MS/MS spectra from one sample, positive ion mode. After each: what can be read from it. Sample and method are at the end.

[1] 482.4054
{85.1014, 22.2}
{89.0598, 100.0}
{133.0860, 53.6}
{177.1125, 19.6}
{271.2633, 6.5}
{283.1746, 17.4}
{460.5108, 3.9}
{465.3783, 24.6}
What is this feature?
Likely formula C25H52O7 ([M+NH4]+, ion C25H56NO7+). Likely class: Organooxygen compounds. Eluted at 6.4 min.
Ranked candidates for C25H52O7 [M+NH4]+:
  CCCCCCCCCCCCCOCCOCCOCCOCCOCCOCCO (0.30)
  CC(C)CCCCCCCCCCOCCOCCOCCOCCOCCOCCO (0.09)
  not listed (0.61)
Fragment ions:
  465.3783 = C25H53O7+ (loss of NH3)
  283.1746 = C12H27O7+ (loss of C13H29N)
  85.1014 = C6H13+

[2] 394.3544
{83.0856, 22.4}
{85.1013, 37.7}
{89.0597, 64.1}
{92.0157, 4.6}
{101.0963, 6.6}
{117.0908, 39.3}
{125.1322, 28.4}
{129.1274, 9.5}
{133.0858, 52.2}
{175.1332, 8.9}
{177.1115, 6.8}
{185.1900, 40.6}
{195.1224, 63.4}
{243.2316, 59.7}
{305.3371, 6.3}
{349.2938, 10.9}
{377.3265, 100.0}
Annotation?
Likely formula C21H44O5 ([M+NH4]+, ion C21H48NO5+). Likely class: Organooxygen compounds. Eluted at 6.3 min.
Ranked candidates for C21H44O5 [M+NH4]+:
  2-[2-[2-(2-tridecoxyethoxy)ethoxy]ethoxy]ethanol, CCCCCCCCCCCCCOCCOCCOCCOCCO (0.21)
  not listed (0.79)
Fragment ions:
  377.3265 = C21H45O5+ (loss of NH3)
  349.2938 = C19H41O5+ (loss of C2H7N)
  195.1224 = C8H19O5+ (loss of C13H29N)
  185.1900 = C12H25O+
  175.1332 = C9H19O3+
  129.1274 = C8H17O+
  125.1322 = C9H17+
  117.0908 = C6H13O2+
  101.0963 = C6H13O+
  85.1013 = C6H13+
  83.0856 = C6H11+

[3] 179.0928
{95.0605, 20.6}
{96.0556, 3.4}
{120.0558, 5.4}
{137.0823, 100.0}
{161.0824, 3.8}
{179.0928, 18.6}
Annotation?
Ion formula C8H11N4O+; adduct and structure open. Eluted at 6.4 min.
Fragment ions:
  179.0928 = C8H11N4O+ (precursor)
  137.0823 = C6H9N4+ (loss of C2H2O)
  120.0558 = C6H6N3+ (loss of C2H5NO)
  95.0605 = C5H7N2+ (loss of C3H4N2O)

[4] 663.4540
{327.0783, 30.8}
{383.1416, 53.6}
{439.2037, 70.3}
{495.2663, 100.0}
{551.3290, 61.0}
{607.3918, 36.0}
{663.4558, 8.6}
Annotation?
Tris(2,4-di-tert-butylphenyl)phosphate, C42H63O4P, [M+H]+, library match (level 2). SMILES CC(C)(C)c1ccc(OP(=O)(Oc2ccc(C(C)(C)C)cc2C(C)(C)C)Oc2ccc(C(C)(C)C)cc2C(C)(C)C)c(C(C)(C)C)c1. Compound class: Organic phosphoric acids and derivatives. Eluted at 6.7 min.
Fragment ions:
  663.4558 = C42H64O4P+ (precursor)
  607.3918 = C38H56O4P+ (loss of C4H8)
  551.3290 = C34H48O4P+ (loss of C8H16)
  495.2663 = C30H40O4P+ (loss of C12H24)
  439.2037 = C26H32O4P+
  383.1416 = C22H24O4P+

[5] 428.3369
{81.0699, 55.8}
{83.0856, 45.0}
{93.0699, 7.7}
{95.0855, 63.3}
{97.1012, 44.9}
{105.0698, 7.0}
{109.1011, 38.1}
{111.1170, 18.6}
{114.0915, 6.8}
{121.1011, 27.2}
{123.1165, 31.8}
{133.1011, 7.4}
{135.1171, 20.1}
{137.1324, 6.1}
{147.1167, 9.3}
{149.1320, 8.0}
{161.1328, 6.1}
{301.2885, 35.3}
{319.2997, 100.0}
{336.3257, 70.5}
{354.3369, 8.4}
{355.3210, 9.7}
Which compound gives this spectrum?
Ion formula C24H46NO5+; adduct and structure open. Eluted at 6.2 min.
Fragment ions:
  355.3210 = C22H43O3+ (loss of C2H3NO2)
  354.3369 = C22H44NO2+ (loss of C2H2O3)
  336.3257 = C22H42NO+ (loss of C2H4O4)
  319.2997 = C22H39O+ (loss of C2H7NO4)
  301.2885 = C22H37+ (loss of C2H9NO5)
  161.1328 = C12H17+
  149.1320 = C11H17+
  147.1167 = C11H15+
  137.1324 = C10H17+
  135.1171 = C10H15+
  133.1011 = C10H13+
  123.1165 = C9H15+
  121.1011 = C9H13+
  114.0915 = C6H12NO+
  111.1170 = C8H15+
  109.1011 = C8H13+
  105.0698 = C8H9+
  97.1012 = C7H13+
  95.0855 = C7H11+
  93.0699 = C7H9+
  83.0856 = C6H11+
  81.0699 = C6H9+

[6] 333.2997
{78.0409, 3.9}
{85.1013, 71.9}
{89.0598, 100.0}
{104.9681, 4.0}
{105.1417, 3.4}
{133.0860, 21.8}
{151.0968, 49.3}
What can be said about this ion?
Ion formula C19H41O4+; adduct and structure open. Likely class: Organooxygen compounds. Eluted at 6.2 min.
Fragment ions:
  151.0968 = C6H15O4+ (loss of C13H26)
  85.1013 = C6H13+

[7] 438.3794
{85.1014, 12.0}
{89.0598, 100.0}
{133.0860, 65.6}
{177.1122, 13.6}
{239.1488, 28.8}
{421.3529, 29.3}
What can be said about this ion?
Likely formula C23H48O6 ([M+NH4]+, ion C23H52NO6+). Likely class: Organooxygen compounds. Eluted at 6.4 min.
Ranked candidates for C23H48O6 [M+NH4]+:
  2-[2-[2-[2-(2-tridecoxyethoxy)ethoxy]ethoxy]ethoxy]ethanol, CCCCCCCCCCCCCOCCOCCOCCOCCOCCO (0.30)
  not listed (0.70)
Fragment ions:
  421.3529 = C23H49O6+ (loss of NH3)
  239.1488 = C10H23O6+ (loss of C13H29N)
  85.1014 = C6H13+

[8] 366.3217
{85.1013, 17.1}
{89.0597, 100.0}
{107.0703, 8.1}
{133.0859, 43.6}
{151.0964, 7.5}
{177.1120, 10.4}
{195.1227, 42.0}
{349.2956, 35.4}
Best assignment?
Likely formula C19H40O5 ([M+NH4]+, ion C19H44NO5+). Likely class: Organooxygen compounds. Eluted at 6.1 min.
Ranked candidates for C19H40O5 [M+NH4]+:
  2-[2-[2-(2-undecoxyethoxy)ethoxy]ethoxy]ethanol, CCCCCCCCCCCOCCOCCOCCOCCO (0.49)
  not listed (0.51)
Fragment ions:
  349.2956 = C19H41O5+ (loss of NH3)
  195.1227 = C8H19O5+ (loss of C11H25N)
  151.0964 = C6H15O4+
  107.0703 = C4H11O3+
  85.1013 = C6H13+

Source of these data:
Instrument: Q Exactive
Run type: blank
Method: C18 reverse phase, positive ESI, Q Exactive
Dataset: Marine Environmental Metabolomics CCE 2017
